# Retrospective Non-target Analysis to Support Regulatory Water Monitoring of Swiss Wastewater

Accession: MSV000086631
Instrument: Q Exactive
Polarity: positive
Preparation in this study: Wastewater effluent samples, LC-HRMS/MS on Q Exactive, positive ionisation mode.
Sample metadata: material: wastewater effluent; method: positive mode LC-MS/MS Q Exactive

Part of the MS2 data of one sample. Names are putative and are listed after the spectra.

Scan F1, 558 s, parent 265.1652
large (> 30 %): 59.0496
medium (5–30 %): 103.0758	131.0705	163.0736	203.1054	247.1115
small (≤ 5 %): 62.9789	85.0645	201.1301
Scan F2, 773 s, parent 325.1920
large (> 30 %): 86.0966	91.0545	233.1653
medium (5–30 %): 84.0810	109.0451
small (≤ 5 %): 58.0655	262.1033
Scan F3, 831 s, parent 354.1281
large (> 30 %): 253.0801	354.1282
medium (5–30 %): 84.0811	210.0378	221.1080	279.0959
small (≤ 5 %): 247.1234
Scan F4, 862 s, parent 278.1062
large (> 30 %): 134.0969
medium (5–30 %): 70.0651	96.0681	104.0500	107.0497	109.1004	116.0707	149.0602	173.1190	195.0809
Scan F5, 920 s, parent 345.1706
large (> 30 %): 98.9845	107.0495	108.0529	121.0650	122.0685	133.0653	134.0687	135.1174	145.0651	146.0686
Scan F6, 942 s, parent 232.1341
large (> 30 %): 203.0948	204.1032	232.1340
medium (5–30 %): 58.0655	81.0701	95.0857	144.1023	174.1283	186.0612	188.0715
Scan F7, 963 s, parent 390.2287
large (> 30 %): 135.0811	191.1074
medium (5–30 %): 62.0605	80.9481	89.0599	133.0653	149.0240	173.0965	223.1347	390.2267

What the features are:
F1 (265.1652): Ion C12H25O6+, likely [M+H]+ of C12H24O6; structure open.
Peak formulas, by exact mass: 59.0496: C3H7O+; 103.0758: C5H11O2+; 131.0705: C6H11O3+
F2 (325.1920): Ion formula C20H25N2O2+; adduct and structure open. Estimated probability 0.99.
Peak formulas, by exact mass: 84.0810: C5H10N+; 86.0966: C5H12N+; 91.0545: C7H7+; 233.1653: C14H21N2O+ loss of C6H4O
F3 (354.1281): Ion C19H20N3O2S+, likely [M+H]+ of C19H19N3O2S; structure open. Likely class: Benzothiazepines. Estimated probability 0.99.
Ranked candidates for C19H19N3O2S [M+H]+: O=C(O)CN1CCN(C2=Nc3ccccc3Sc3ccccc32)CC1 (in silico): 20%; not listed: 80%
Peak formulas, by exact mass: 84.0811: C5H10N+; 210.0378: C13H8NS+; 221.1080: C15H13N2+; 253.0801: C15H13N2S+; 279.0959: C17H15N2S+ loss of C2H5NO2; 354.1282: C19H20N3O2S+ (precursor)
F4 (278.1062): C14H16ClN3O, seen as [M+H]+; assigned to Metazachlor, Cc1cccc(C)c1N(Cn1cccn1)C(=O)CCl. Likely class: Benzene and substituted derivatives.
Ranked candidates for C14H16ClN3O [M+H]+: Metazachlor, Cc1cccc(C)c1N(Cn1cccn1)C(=O)CCl: 98%; not listed: 2%
Peak formulas, by exact mass: 70.0651: C4H8N+; 104.0500: C7H6N+; 107.0497: C7H7O+; 134.0969: C9H12N+; 195.0809: C11H14ClN+•
F5 (345.1706): Ion C20H25O5+, likely [M+H]+ of C20H24O5; structure open. Estimated probability 0.97.
Peak formulas, by exact mass: 107.0495: C7H7O+; 121.0650: C8H9O+; 133.0653: C9H9O+; 135.1174: C10H15+; 145.0651: C10H9O+
F6 (232.1341): Ion C14H18NO2+, likely [M+H]+ of C14H17NO2; structure open.
Ranked candidates: 7-Diethylamino-4-methylcoumarin, CCN(CC)c1ccc2c(C)cc(=O)oc2c1 as [M+H]+: 30%; CCCN1CCOC2c3cc(O)ccc3OCC21 as [M+H-H2O]+: 5%; not listed: 65%
Peak formulas, by exact mass: 58.0655: C3H8N+; 81.0701: C6H9+; 95.0857: C7H11+; 144.1023: C7H14NO2+ loss of C7H4; 174.1283: C12H16N+ loss of C2H2O2; 188.0715: C11H10NO2+ loss of C3H8; 203.0948: C12H13NO2+•; 204.1032: C12H14NO2+ loss of C2H4; 232.1340: C14H18NO2+ (precursor)
F7 (390.2287): Ion C22H32NO5+, likely [M+NH4]+ of C22H28O5; structure open. Likely class: Benzene and substituted derivatives. Estimated probability 0.98.
Ranked candidates for C22H28O5 [M+NH4]+: COCC(O)COc1ccc(C(C)(C)c2ccc(OCC3CO3)cc2)cc1: 46%; COC(CO)COc1ccc(C(C)(C)c2ccc(OCC3CO3)cc2)cc1: 10%; not listed: 44%
Peak formulas, by exact mass: 133.0653: C9H9O+; 135.0811: C9H11O+; 149.0240: C8H5O3+; 173.0965: C12H13O+; 191.1074: C12H15O2+; 390.2267: C22H32NO5+ (precursor)
